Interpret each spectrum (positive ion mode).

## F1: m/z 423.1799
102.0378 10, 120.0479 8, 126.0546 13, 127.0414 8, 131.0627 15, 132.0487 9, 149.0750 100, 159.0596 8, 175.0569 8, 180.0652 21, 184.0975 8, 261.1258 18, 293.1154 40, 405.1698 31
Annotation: Ion C17H31N2O8S+, likely [M+H]+ of C17H30N2O8S; structure open. Estimated probability 0.97. RT = 3.2 min.
Peaks: 102.0378 C4H8NS+; 120.0479 C4H10NOS+; 126.0546 C6H8NO2+; 132.0487 C5H10NOS+; 149.0750 C5H13N2OS+; 159.0596 C6H11N2OS+; 184.0975 C9H14NO3+; 261.1258 C14H17N2O3+; 293.1154 C14H17N2O5+; 405.1698 C17H29N2O7S+ (H2O lost)
Structure candidates for C17H30N2O8S [M+H]+, most likely first: 0.11 CC(C)(CO)C(O)C(=O)NCCC(=O)NCCSC(=O)CC(O)CCC(=O)O; 0.05 CC(O)(CC(=O)O)CC(=O)SCCNC(=O)CCNC(=O)C(O)C(C)(C)CO (in silico); 0.84 none of these

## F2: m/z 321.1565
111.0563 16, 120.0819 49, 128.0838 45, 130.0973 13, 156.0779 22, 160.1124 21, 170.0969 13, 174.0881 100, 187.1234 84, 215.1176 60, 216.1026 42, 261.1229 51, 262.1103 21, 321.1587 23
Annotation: Ion C15H21N4O4+, likely [M+H]+ of C15H20N4O4; structure open. Estimated probability 0.97. RT = 3.2 min.
Peaks: 111.0563 C5H7N2O+; 120.0819 C8H10N+; 130.0973 C5H12N3O+; 156.0779 C6H10N3O2+; 160.1124 C11H14N+; 170.0969 C12H12N+; 174.0881 C6H12N3O3+; 187.1234 C12H15N2+; 215.1176 C13H15N2O+; 216.1026 C13H14NO2+; 321.1587 C15H21N4O4+ (precursor)
Structure candidates for C15H20N4O4 [M+H]+, most likely first: 0.17 NC(N)=NCCCC(=O)C(=O)NC(Cc1ccccc1)C(=O)O (in silico); 0.83 none of these

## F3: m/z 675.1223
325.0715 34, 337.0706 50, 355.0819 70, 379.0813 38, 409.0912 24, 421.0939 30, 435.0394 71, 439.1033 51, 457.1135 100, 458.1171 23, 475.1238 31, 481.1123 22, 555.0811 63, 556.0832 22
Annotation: Ion C27H31O18S+, likely [M+H]+ of C27H30O18S; structure open. Estimated probability 0.98. RT = 3.3 min.
Peaks: 325.0715 C18H13O6+; 379.0813 C21H15O7+; 435.0394 C19H15O10S+; 439.1033 C23H19O9+; 457.1135 C23H21O10+; 475.1238 C23H23O11+

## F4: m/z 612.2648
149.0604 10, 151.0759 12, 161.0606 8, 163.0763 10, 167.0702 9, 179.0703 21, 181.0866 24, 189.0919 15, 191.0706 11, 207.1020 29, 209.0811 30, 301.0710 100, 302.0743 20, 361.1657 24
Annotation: Ion C29H42NO13+, likely [M+NH4]+ of C29H38O13; structure open. Estimated probability 0.94. RT = 3.4 min.
Peaks: 149.0604 C9H9O2+; 151.0759 C9H11O2+; 161.0606 C10H9O2+; 163.0763 C10H11O2+; 167.0702 C9H11O3+; 179.0703 C10H11O3+; 181.0866 C10H13O3+; 189.0919 C12H13O2+; 191.0706 C11H11O3+; 207.1020 C12H15O3+; 209.0811 C11H13O4+; 301.0710 C16H13O6+; 361.1657 C20H25O6+

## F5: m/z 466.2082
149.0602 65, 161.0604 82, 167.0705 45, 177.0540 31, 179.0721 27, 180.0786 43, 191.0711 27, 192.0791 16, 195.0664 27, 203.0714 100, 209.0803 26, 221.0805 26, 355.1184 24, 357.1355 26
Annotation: Ion C23H32NO9+, likely [M+NH4]+ of C23H28O9; structure open. Estimated probability 0.97. RT = 3.5 min.
Peaks: 149.0602 C9H9O2+; 161.0604 C10H9O2+; 167.0705 C9H11O3+; 180.0786 C10H12O3+•; 191.0711 C11H11O3+; 192.0791 C11H12O3+•; 195.0664 C10H11O4+; 203.0714 C12H11O3+; 355.1184 C20H19O6+; 357.1355 C20H21O6+

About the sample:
Source given for the study: food metagenome
Mass spectrometer: maXis
Setting: solid material, frozen
Material: Fruit_or_vegetable_smoothie_mixtures_NFS
Food category: food_source_plant
Extract: ethanol-water (19:1)
Method: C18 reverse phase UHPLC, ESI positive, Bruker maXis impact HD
Dataset: GFOP - Food - Beverage - Data set 1
Accession: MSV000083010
